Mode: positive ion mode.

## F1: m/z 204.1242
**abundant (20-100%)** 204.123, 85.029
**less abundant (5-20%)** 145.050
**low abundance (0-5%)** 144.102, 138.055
Best structure, with high confidence: Acetylcarnitine, CC(=O)OC(CC(=O)O)C[N+](C)(C)C (C9H18NO4, [M]+). Elutes at 0.6 min.
Assigned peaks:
  85.029: C4H5O2+ acylcarnitine marker
  144.102: C7H14NO2+
  145.050: C6H9O4+ (piece *CC(CC(=O)O)OC(C)=O)
  204.123: C9H18NO4+ (precursor)
Ranked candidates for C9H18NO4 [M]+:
  0.97 Acetylcarnitine, CC(=O)OC(CC(=O)O)C[N+](C)(C)C
  0.03 none of these

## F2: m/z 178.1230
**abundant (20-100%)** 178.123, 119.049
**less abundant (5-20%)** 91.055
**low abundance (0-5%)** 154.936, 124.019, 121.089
Ion formula C11H16NO+; adduct and structure open. Elutes at 0.7 min.
Assigned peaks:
  91.055: C7H7+
  119.049: C8H7O+
  178.123: C11H16NO+ (precursor)
Ranked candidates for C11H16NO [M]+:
  0.38 (2-formylphenyl)methyl-trimethylazanium, C[N+](C)(C)Cc1ccccc1C=O
  0.25 (4-formylphenyl)methyl-trimethylazanium, C[N+](C)(C)Cc1ccc(C=O)cc1
  0.05 trimethyl-(2-oxo-1-phenylethyl)azanium, C[N+](C)(C)C(C=O)c1ccccc1
  0.05 trimethyl(phenacyl)azanium, C[N+](C)(C)CC(=O)c1ccccc1
  0.27 none of these

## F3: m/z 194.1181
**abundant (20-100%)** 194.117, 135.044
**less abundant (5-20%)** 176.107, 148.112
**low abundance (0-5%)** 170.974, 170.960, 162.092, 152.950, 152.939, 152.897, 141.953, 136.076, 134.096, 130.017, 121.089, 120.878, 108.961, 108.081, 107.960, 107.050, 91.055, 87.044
Ion C11H16NO2+, likely [M+H]+ of C11H15NO2; structure open. Elutes at 0.7 min.
Assigned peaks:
  91.055: C7H7+
  107.050: C7H7O+
  134.096: C9H12N+
  135.044: C8H7O2+
  136.076: C8H10NO+
  148.112: C10H14N+
  162.092: C10H12NO+
  176.107: C11H14NO+
  194.117: C11H16NO2+ (precursor)

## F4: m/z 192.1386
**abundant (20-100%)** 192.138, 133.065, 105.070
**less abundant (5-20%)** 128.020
Ion formula C12H18NO+; adduct and structure open. Elutes at 0.7 min.
Assigned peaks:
  105.070: C8H9+
  133.065: C9H9O+
  192.138: C12H18NO+ (precursor)

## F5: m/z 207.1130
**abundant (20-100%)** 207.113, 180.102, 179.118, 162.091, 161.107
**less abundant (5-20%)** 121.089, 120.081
Ion formula C11H15N2O2+; adduct and structure open. Elutes at 0.9 min.
Assigned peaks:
  120.081: C8H10N+
  161.107: C10H13N2+
  162.091: C10H12NO+
  179.118: C10H15N2O+
  180.102: C10H14NO2+
  207.113: C11H15N2O2+ (precursor)

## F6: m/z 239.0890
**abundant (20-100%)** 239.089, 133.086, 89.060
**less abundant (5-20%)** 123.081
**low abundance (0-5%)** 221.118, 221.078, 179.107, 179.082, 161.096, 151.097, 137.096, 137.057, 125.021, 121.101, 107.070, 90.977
Ion C10H16NaO5+, likely [M+Na]+ of C10H16O5; structure open. Elutes at 1.4 min.
Assigned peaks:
  89.060: C4H9O2+
  107.070: C4H11O3+
  125.021: C4H6NaO3+
  133.086: C6H13O3+
  137.057: C6H10NaO2+
  221.078: C10H14NaO4+
  239.089: C10H16NaO5+ (precursor)

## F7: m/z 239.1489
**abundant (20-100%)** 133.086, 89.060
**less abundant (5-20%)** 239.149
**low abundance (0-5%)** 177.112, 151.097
Ion formula C10H23O6+; adduct and structure open. Class: Organooxygen compounds. Possibly formed in the source. Elutes at 2.0 min.
Assigned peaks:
  89.060: C4H9O2+
  133.086: C6H13O3+
  239.149: C10H23O6+ (precursor)

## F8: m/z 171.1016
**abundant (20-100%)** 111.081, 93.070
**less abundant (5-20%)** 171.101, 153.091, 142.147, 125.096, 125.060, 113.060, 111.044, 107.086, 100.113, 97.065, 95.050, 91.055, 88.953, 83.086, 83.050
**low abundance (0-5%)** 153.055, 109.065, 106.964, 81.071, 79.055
Ion formula C9H15O3+; adduct and structure open. Elutes at 2.2 min.
Assigned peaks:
  81.071: C6H9+
  83.050: C5H7O+
  83.086: C6H11+
  91.055: C7H7+
  93.070: C7H9+
  95.050: C6H7O+
  97.065: C6H9O+
  107.086: C8H11+
  109.065: C7H9O+
  111.044: C6H7O2+
  111.081: C7H11O+
  113.060: C6H9O2+
  125.060: C7H9O2+
  125.096: C8H13O+
  153.091: C9H13O2+
  171.101: C9H15O3+ (precursor)

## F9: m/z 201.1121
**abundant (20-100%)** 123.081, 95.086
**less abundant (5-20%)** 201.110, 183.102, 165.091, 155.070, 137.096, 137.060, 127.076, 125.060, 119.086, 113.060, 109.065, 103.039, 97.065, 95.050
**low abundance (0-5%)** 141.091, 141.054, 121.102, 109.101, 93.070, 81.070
Ion formula C10H17O4+; adduct and structure open. Elutes at 2.4 min.
Assigned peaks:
  95.050: C6H7O+
  95.086: C7H11+
  97.065: C6H9O+
  103.039: C4H7O3+
  109.065: C7H9O+
  113.060: C6H9O2+
  119.086: C9H11+
  125.060: C7H9O2+
  127.076: C7H11O2+
  137.060: C8H9O2+
  141.054: C7H9O3+
  155.070: C8H11O3+
  165.091: C10H13O2+
  183.102: C10H15O3+

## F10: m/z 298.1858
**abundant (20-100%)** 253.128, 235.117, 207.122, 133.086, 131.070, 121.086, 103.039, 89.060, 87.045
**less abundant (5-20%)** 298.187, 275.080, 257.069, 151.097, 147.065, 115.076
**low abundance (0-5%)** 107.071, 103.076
Ion C12H28NO7+, likely [M+NH4]+ of C12H24O7; structure open. Class: Carboxylic acids and derivatives. Elutes at 2.4 min.
Assigned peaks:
  87.045: C4H7O2+
  89.060: C4H9O2+
  103.039: C4H7O3+
  103.076: C5H11O2+
  107.071: C4H11O3+
  115.076: C6H11O2+
  131.070: C6H11O3+
  133.086: C6H13O3+
  147.065: C6H11O4+
  151.097: C6H15O4+
  207.122: C9H19O5+
  235.117: C10H19O6+
  253.128: C10H21O7+
  298.187: C12H28NO7+ (precursor)
Ranked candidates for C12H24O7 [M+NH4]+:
  0.48 CCOC(=O)COCCOCCOCCOCCO
  0.52 none of these

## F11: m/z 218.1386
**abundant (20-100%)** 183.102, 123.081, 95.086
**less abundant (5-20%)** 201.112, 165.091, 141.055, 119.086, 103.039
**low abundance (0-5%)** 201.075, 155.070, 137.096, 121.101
Ion formula C10H20NO4+; adduct and structure open. Elutes at 2.5 min.
Assigned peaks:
  95.086: C7H11+
  103.039: C4H7O3+
  119.086: C9H11+
  141.055: C7H9O3+
  165.091: C10H13O2+
  183.102: C10H15O3+
  201.112: C10H17O4+

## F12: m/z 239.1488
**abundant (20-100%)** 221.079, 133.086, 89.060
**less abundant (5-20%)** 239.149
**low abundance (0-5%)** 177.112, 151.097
Ion formula C10H23O6+; adduct and structure open. Class: Organooxygen compounds. Possibly formed in the source. Elutes at 2.6 min.
Assigned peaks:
  89.060: C4H9O2+
  133.086: C6H13O3+
  151.097: C6H15O4+
  239.149: C10H23O6+ (precursor)

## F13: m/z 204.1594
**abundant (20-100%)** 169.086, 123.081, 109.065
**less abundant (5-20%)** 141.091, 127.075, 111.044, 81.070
Ion formula C10H22NO3+; adduct and structure open. Elutes at 2.7 min.
Assigned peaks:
  81.070: C6H9+
  109.065: C7H9O+
  111.044: C6H7O2+
  127.075: C7H11O2+
  141.091: C8H13O2+

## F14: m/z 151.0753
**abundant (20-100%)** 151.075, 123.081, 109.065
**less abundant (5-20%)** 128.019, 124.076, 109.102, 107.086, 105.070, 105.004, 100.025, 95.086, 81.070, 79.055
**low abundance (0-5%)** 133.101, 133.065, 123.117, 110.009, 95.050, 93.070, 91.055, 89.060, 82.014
Ion formula C9H11O2+; adduct and structure open. Elutes at 2.8 min.
Assigned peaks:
  79.055: C6H7+
  81.070: C6H9+
  91.055: C7H7+
  93.070: C7H9+
  95.050: C6H7O+
  95.086: C7H11+
  105.070: C8H9+
  107.086: C8H11+
  109.065: C7H9O+
  133.065: C9H9O+
  151.075: C9H11O2+ (precursor)

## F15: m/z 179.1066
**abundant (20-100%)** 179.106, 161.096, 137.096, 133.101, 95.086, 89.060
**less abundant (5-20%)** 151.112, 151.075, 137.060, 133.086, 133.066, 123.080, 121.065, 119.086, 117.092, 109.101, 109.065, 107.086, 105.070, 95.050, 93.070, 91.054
Ion C11H15O2+, likely [M+H]+ of C11H14O2; structure open. Class: Organooxygen compounds. Elutes at 2.9 min.
Assigned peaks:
  91.054: C7H7+
  93.070: C7H9+
  95.050: C6H7O+
  95.086: C7H11+
  105.070: C8H9+
  107.086: C8H11+
  109.065: C7H9O+
  109.101: C8H13+
  119.086: C9H11+
  121.065: C8H9O+
  133.066: C9H9O+
  133.101: C10H13+
  137.060: C8H9O2+
  151.075: C9H11O2+
  151.112: C10H15O+
  161.096: C11H13O+
  179.106: C11H15O2+ (precursor)
Ranked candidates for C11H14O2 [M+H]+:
  0.16 3-acetyl-2,4,4-trimethylcyclohexa-2,5-dien-1-one, CC(=O)C1=C(C)C(=O)C=CC1(C)C
  0.10 2,6-dimethyl-6-(2-oxopropyl)cyclohexa-2,4-dien-1-one, CC(=O)CC1(C)C=CC=C(C)C1=O
  0.07 5-acetyl-4,6,6-trimethylcyclohexa-2,4-dien-1-one, CC(=O)C1=C(C)C=CC(=O)C1(C)C
  0.67 none of these

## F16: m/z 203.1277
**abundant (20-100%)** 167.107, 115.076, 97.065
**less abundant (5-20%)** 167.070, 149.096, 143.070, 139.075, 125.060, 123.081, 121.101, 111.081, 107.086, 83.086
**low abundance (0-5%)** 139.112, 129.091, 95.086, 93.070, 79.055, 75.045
Ion C10H19O4+, likely [M+H]+ of C10H18O4; structure open. Elutes at 3.0 min.
Assigned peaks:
  75.045: C3H7O2+
  83.086: C6H11+
  93.070: C7H9+
  95.086: C7H11+
  97.065: C6H9O+
  107.086: C8H11+
  111.081: C7H11O+
  115.076: C6H11O2+
  125.060: C7H9O2+
  129.091: C7H13O2+
  139.075: C8H11O2+
  139.112: C9H15O+
  143.070: C7H11O3+
  149.096: C10H13O+
  167.107: C10H15O2+

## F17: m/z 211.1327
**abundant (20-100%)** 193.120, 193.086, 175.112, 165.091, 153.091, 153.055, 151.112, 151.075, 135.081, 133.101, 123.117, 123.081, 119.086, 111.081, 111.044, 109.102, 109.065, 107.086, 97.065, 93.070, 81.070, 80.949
Ion formula C12H19O3+; adduct and structure open. Elutes at 3.0 min.
Assigned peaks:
  81.070: C6H9+
  93.070: C7H9+
  97.065: C6H9O+
  107.086: C8H11+
  109.065: C7H9O+
  109.102: C8H13+
  111.044: C6H7O2+
  111.081: C7H11O+
  119.086: C9H11+
  123.117: C9H15+
  133.101: C10H13+
  135.081: C9H11O+
  151.075: C9H11O2+
  151.112: C10H15O+
  153.055: C8H9O3+
  153.091: C9H13O2+
  165.091: C10H13O2+
  175.112: C12H15O+

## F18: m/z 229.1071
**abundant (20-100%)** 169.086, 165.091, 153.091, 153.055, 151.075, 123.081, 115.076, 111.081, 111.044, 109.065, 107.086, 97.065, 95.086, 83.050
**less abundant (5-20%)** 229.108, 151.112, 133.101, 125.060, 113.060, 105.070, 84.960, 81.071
Ion formula C11H17O5+; adduct and structure open. Elutes at 3.1 min.
Assigned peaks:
  81.071: C6H9+
  83.050: C5H7O+
  95.086: C7H11+
  97.065: C6H9O+
  105.070: C8H9+
  107.086: C8H11+
  109.065: C7H9O+
  111.044: C6H7O2+
  111.081: C7H11O+
  113.060: C6H9O2+
  115.076: C6H11O2+
  125.060: C7H9O2+
  133.101: C10H13+
  151.075: C9H11O2+
  151.112: C10H15O+
  153.055: C8H9O3+
  153.091: C9H13O2+
  165.091: C10H13O2+
  169.086: C9H13O3+
  229.108: C11H17O5+ (precursor)

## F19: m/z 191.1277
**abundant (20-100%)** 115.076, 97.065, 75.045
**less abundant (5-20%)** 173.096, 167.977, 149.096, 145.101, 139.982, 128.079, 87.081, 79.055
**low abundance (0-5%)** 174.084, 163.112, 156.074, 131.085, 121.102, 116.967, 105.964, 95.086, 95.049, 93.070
Ion formula C9H19O4+; adduct and structure open. Elutes at 3.1 min.
Assigned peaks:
  75.045: C3H7O2+
  79.055: C6H7+
  87.081: C5H11O+
  93.070: C7H9+
  97.065: C6H9O+
  115.076: C6H11O2+

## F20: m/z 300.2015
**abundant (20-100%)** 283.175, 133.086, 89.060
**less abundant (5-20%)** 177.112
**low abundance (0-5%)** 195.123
Best structure, with high confidence: Hexaethylene glycol, OCCOCCOCCOCCOCCOCCO (C12H26O7, [M+NH4]+). Class: Organooxygen compounds. Elutes at 3.1 min.
Assigned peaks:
  89.060: C4H9O2+ (piece *CCOCCO)
  133.086: C6H13O3+ (piece *CCOCCOCCO)
  195.123: C8H19O5+ (piece *OCCOCCOCCOCCO)
  283.175: C12H27O7+
Ranked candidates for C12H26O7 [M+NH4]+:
  0.94 Hexaethylene glycol, OCCOCCOCCOCCOCCOCCO
  0.06 none of these

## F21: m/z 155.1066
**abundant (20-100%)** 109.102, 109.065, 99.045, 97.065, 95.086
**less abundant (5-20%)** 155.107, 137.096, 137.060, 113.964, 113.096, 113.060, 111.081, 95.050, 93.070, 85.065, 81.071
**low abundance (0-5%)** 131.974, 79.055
Ion formula C9H15O2+; adduct and structure open. Elutes at 3.1 min.
Assigned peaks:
  81.071: C6H9+
  85.065: C5H9O+
  93.070: C7H9+
  95.050: C6H7O+
  95.086: C7H11+
  97.065: C6H9O+
  99.045: C5H7O2+
  109.065: C7H9O+
  109.102: C8H13+
  111.081: C7H11O+
  113.060: C6H9O2+
  113.096: C7H13O+
  155.107: C9H15O2+ (precursor)

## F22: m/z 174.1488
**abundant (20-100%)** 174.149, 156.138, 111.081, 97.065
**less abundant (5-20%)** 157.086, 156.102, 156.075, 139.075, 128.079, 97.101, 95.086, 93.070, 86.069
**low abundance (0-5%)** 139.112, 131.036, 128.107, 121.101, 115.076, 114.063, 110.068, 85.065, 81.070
Ion formula C9H20NO2+; adduct and structure open. Elutes at 3.2 min.
Assigned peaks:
  93.070: C7H9+
  95.086: C7H11+
  97.065: C6H9O+
  97.101: C7H13+
  111.081: C7H11O+
  139.112: C9H15O+
  156.138: C9H18NO+
  174.149: C9H20NO2+ (precursor)

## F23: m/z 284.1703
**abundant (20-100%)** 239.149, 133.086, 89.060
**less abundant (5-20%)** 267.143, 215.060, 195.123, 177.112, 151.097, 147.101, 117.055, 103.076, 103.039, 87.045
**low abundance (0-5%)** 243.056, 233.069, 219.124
Ion C11H26NO7+, likely [M+NH4]+ of C11H22O7; structure open. Elutes at 3.2 min.
Assigned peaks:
  87.045: C4H7O2+
  89.060: C4H9O2+
  103.039: C4H7O3+
  103.076: C5H11O2+
  117.055: C5H9O3+
  133.086: C6H13O3+
  147.101: C7H15O3+
  151.097: C6H15O4+
  177.112: C8H17O4+
  195.123: C8H19O5+
  239.149: C10H23O6+
  267.143: C11H23O7+
Ranked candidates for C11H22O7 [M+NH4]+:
  0.18 O=COCCOCCOCCOCCOCCO (in silico)
  0.82 none of these

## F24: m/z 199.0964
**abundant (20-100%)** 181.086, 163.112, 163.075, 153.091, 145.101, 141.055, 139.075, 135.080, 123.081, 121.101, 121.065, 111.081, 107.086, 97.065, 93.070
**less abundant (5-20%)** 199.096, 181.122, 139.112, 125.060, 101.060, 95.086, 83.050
Ion formula C10H15O4+; adduct and structure open. Elutes at 3.3 min.
Assigned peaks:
  83.050: C5H7O+
  93.070: C7H9+
  95.086: C7H11+
  97.065: C6H9O+
  101.060: C5H9O2+
  107.086: C8H11+
  111.081: C7H11O+
  121.065: C8H9O+
  125.060: C7H9O2+
  135.080: C9H11O+
  139.075: C8H11O2+
  141.055: C7H9O3+
  153.091: C9H13O2+
  163.075: C10H11O2+
  181.086: C10H13O3+
  199.096: C10H15O4+ (precursor)

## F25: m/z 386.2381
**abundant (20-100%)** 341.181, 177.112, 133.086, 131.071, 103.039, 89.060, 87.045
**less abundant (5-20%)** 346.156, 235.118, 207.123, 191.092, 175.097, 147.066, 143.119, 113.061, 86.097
Ion C16H36NO9+, likely [M+NH4]+ of C16H32O9; structure open. Elutes at 3.3 min.
Assigned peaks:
  87.045: C4H7O2+
  89.060: C4H9O2+
  103.039: C4H7O3+
  113.061: C6H9O2+
  131.071: C6H11O3+
  133.086: C6H13O3+
  147.066: C6H11O4+
  175.097: C8H15O4+
  177.112: C8H17O4+
  191.092: C8H15O5+
  207.123: C9H19O5+
  341.181: C14H29O9+
Ranked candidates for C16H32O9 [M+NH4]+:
  0.15 CCOC(=O)COCCOCCOCCOCCOCCOCCO
  0.85 none of these

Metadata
Instrument: Q Exactive
Run type: blank
Method: IODA acquisition, positive mode
Title: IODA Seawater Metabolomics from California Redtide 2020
